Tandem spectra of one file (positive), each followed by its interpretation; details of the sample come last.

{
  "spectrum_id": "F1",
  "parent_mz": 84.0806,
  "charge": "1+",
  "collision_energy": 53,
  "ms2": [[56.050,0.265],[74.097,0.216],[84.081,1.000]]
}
Ion formula C5H10N+; adduct and structure open. Eluted at 27.0 min.
Assigned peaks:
  56.050 C3H6N+ loss of C2H4
  84.081 C5H10N+ (precursor)
Possible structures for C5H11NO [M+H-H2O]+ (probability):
  N-Butylformamide, CCCCNC=O: 17%
  Diethylformamide, CCN(C=O)CC: 3%
  something else: 80%

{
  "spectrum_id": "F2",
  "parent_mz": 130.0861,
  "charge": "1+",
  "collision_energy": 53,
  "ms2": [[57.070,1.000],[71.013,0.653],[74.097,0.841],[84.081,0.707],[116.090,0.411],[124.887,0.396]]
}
Ion C6H12NO2+, likely [M+H]+ of C6H11NO2; structure open. Eluted at 26.9 min.
Assigned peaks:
  57.070 C4H9+ loss of C2H3NO2
  71.013 C3H3O2+ loss of C3H9N
  74.097 C4H12N+ loss of C2O2
  84.081 C5H10N+ loss of CH2O2
Possible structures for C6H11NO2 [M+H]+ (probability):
  Pipecolic acid, O=C(O)C1CCCCN1: 21%
  2-imino-4-methylpentanoic acid, CC(C)CC(=N)C(=O)O: 3%
  something else: 76%

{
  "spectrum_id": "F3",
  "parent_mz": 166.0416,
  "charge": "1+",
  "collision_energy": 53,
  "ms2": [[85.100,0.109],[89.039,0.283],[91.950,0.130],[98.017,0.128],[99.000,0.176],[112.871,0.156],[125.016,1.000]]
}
Ion formula C9H9ClN+; adduct and structure open. Class: Benzene and substituted derivatives. Eluted at 26.9 min.
Assigned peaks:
  89.039 C7H5+ loss of C2H4ClN
  99.000 C5H4Cl+ loss of C4H5N
  125.016 C7H6Cl+ loss of C2H3N

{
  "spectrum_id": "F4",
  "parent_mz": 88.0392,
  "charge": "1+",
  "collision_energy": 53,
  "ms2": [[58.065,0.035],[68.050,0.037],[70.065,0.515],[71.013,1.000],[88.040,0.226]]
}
Ion formula C3H6NO2+; adduct and structure open. Eluted at 26.7 min.
Assigned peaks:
  71.013 C3H3O2+ loss of NH3
  88.040 C3H6NO2+ (precursor)

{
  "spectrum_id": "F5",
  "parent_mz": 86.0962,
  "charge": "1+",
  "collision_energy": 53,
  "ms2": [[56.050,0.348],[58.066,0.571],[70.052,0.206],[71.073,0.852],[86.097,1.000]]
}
Ion formula C5H12N+; adduct and structure open. Class: Organonitrogen compounds. Eluted at 26.8 min.
Assigned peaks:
  56.050 C3H6N+ loss of C2H6
  58.066 C3H8N+ loss of C2H4
  86.097 C5H12N+ (precursor)

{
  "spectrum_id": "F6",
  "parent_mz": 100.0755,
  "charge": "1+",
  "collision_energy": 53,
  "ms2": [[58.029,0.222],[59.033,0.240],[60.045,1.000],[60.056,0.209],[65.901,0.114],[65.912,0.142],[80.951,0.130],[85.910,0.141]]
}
Ion formula C5H10NO+; adduct and structure open. Eluted at 26.6 min.
Assigned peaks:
  58.029 C2H4NO+ loss of C3H6
  60.045 C2H6NO+ loss of C3H4

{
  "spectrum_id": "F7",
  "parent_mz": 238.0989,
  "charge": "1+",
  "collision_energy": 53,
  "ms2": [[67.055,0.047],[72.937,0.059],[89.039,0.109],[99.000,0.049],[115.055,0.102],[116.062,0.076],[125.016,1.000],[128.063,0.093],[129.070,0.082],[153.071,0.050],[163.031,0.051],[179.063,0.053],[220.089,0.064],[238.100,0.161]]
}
Neutral formula C13H16ClNO ([M+H]+); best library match Ketamine, SMILES CNC1(c2ccccc2Cl)CCCCC1=O. Regioisomers cannot be ruled out by MS2. Belongs to Benzenoids > Benzene and substituted derivatives. Eluted at 26.7 min.
Assigned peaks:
  67.055 C5H7+
  89.039 C7H5+
  99.000 C5H4Cl+
  115.055 C9H7+
  125.016 C7H6Cl+ chlorobenzyl
  129.070 C10H9+
  163.031 C10H8Cl+ loss of C3H9NO
  238.100 C13H17ClNO+ (precursor)

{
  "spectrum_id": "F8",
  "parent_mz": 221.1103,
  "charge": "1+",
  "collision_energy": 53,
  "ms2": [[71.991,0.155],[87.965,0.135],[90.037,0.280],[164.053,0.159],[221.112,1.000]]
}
[M+H]+ of C12H16N2S: Xylazine, Cc1cccc(C)c1NC1=NCCCS1, or an isomer much like it. Class: Benzene and substituted derivatives. Eluted at 26.8 min.
Assigned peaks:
  71.991 C2H2NS+
  90.037 C3H8NS+
  164.053 C9H10NS+ loss of C3H7N
  221.112 C12H17N2S+ (precursor)
Possible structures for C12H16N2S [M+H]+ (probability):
  Xylazine, Cc1cccc(C)c1NC1=NCCCS1: 46%
  something else: 54%

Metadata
Sample origin: Rattus norvegicus
Mass spectrometer: Thermo Q Exactive Orbitrap
Time: 3 weeks treatment
Treatment: fluoxetine
Dose: 15 mg/kg/day
Health: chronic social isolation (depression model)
Material: serum
Sample metadata: group: Chronic social isolation
Project: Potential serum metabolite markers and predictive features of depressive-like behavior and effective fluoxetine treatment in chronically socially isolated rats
